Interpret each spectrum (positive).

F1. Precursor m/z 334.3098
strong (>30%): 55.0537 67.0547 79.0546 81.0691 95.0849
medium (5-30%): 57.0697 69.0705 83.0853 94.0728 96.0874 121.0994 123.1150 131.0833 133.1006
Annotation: Main product ions: 95.0849 C7H11+, 83.0853 C6H11+, 81.0691 C6H9+, 79.0546 C6H7+, 67.0547 C5H7+, 55.0537 C4H7+. The ion is C22H40NO+. Estimated probability 0.97. Retention time: 7.2 min.

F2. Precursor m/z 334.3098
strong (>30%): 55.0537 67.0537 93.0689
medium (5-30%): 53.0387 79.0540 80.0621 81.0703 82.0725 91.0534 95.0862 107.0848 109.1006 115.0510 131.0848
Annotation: Fragments: 93.0689 C7H9+, 81.0703 C6H9+, 67.0537 C5H7+, 55.0537 C4H7+. The ion is C22H40NO+. Estimated probability 0.99. Retention time: 7.2 min.

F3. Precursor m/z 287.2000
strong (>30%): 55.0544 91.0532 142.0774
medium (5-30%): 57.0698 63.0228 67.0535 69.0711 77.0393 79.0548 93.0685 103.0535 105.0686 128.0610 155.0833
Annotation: Assigned ions: 91.0532 C7H7+, 55.0544 C4H7+. The ion is C19H27O2+. Estimated probability 1.00. Retention time: 7.3 min.

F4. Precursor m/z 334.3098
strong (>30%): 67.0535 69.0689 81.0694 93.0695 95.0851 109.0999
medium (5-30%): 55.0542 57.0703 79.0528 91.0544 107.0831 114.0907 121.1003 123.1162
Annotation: Main product ions: 81.0694 C6H9+, 67.0535 C5H7+. The ion is C22H40NO+. Estimated probability 1.00. Retention time: 7.3 min.

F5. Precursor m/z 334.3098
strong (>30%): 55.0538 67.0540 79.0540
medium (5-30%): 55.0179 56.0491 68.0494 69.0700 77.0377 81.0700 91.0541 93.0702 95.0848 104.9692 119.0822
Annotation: Fragment formulas: 95.0848 C7H11+, 81.0700 C6H9+, 79.0540 C6H7+, 67.0540 C5H7+, 55.0538 C4H7+, 55.0179 C3H3O+. The ion is C22H40NO+. Estimated probability 0.99. Retention time: 7.3 min.

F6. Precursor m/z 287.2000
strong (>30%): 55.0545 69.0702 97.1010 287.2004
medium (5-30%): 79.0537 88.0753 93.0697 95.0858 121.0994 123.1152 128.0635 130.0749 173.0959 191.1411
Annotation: Peaks explained: 97.1010 C7H13+, 55.0545 C4H7+. The ion is C19H27O2+. Estimated probability 0.95. Retention time: 7.3 min.

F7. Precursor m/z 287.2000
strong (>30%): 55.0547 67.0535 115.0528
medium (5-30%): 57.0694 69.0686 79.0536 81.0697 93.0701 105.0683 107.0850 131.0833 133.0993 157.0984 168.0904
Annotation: Peaks explained: 67.0535 C5H7+, 55.0547 C4H7+. The ion is C19H27O2+. Estimated probability 0.97. Retention time: 7.3 min.

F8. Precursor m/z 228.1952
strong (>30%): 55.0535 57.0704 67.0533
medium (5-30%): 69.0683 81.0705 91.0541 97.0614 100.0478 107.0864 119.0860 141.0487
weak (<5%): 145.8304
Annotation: Fragments: 107.0864 C8H11+, 91.0541 C7H7+, 81.0705 C6H9+, 67.0533 C5H7+, 57.0704 C4H9+, 55.0535 C4H7+. The ion is C13H26NO2+. Estimated probability 0.98. Retention time: 7.4 min.

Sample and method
Organism: Tunicata
MS platform: 6545 Q-TOF LC/MS
Preparation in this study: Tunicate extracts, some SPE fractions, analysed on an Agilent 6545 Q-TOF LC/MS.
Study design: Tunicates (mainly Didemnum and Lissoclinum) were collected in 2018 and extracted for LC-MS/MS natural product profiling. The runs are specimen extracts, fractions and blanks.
Method: Agilent 6545 Q-TOF LC/MS
Material: tunicate
Project: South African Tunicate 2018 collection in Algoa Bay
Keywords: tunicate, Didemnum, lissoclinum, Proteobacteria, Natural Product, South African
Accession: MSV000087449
